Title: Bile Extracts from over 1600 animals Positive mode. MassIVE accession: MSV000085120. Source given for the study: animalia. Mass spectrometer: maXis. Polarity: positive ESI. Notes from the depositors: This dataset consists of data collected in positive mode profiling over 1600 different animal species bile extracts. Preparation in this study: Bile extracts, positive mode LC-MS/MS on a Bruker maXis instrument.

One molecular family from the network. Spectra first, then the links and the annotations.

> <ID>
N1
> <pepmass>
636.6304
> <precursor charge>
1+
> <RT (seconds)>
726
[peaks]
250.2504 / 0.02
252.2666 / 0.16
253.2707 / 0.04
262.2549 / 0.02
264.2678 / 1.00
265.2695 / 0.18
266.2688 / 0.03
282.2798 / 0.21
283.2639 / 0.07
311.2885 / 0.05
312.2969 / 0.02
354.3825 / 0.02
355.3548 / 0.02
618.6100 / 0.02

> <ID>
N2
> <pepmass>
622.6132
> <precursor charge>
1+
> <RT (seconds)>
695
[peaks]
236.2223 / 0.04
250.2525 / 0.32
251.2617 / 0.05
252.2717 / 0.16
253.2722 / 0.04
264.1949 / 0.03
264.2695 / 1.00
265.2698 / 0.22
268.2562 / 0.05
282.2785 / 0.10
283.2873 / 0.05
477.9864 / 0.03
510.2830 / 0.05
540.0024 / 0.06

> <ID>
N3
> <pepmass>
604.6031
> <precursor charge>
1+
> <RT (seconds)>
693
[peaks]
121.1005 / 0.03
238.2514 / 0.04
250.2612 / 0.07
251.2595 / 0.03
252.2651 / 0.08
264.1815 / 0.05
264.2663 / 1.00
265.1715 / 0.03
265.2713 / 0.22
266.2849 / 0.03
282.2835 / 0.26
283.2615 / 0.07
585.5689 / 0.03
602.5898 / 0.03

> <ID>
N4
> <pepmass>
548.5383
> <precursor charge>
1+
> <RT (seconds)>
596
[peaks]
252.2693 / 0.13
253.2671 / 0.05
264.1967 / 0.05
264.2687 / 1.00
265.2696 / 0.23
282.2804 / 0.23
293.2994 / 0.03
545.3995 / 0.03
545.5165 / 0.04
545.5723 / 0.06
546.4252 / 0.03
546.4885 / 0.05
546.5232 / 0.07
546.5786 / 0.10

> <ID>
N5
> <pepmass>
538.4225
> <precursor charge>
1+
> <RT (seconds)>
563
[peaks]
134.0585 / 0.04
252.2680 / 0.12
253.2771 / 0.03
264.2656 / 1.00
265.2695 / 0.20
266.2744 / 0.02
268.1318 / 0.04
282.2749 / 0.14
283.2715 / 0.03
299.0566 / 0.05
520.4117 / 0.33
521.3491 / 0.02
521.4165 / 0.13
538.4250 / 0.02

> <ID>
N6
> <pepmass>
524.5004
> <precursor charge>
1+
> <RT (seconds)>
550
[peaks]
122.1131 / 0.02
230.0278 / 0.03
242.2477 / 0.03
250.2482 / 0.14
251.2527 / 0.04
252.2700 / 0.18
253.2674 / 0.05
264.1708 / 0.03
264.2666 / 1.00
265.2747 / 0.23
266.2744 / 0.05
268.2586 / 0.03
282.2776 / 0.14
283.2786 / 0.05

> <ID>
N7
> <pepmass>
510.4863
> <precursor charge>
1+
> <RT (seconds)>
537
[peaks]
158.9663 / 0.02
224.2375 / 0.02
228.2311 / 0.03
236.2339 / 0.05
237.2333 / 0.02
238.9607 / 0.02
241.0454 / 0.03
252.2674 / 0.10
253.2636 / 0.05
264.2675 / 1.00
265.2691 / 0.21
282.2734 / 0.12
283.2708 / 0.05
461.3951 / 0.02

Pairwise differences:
N6 = N7 +CH2 (14.0141)
N1 = N6 +C8H16 (112.1299)
N2 = N6 +C7H14 (98.1128)
N1 = N3 +CH4O (32.0272)
N1 = N4 +C5H12O (88.0921)
N1 = N5 +C6H26 (98.2079)

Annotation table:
N6: Cer 18:1;O2/15:0, C33H65NO3, [M+H]+; ceramide by its class-specific fragments.
N7: [M+H]+ of Cer 18:1;O2/14:0, C32H63NO3; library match, given at the level the spectrum supports.
N1: Fragments are those of a ceramide. Mass fits Cer 18:1;O2/23:0, C41H81NO3, as [M+H]+.
N2: Level 3: Cer 40:1;O2 | C40H79NO3 | [M+H]+.
N3: Fragments: 283.2615 C18H35O2+, 264.2663 C18H34N+, 252.2651 C17H34N+. Head-group and chain ions give ceramide: Cer 18:1;O2/22:0, C40H79NO3, [M+H-H2O]+.
N4: Head-group and chain ions give ceramide: Cer 18:1;O2/18:0, C36H71NO3, [M+H-H2O]+.
N5: The ion is best explained as C35H56NO3+.
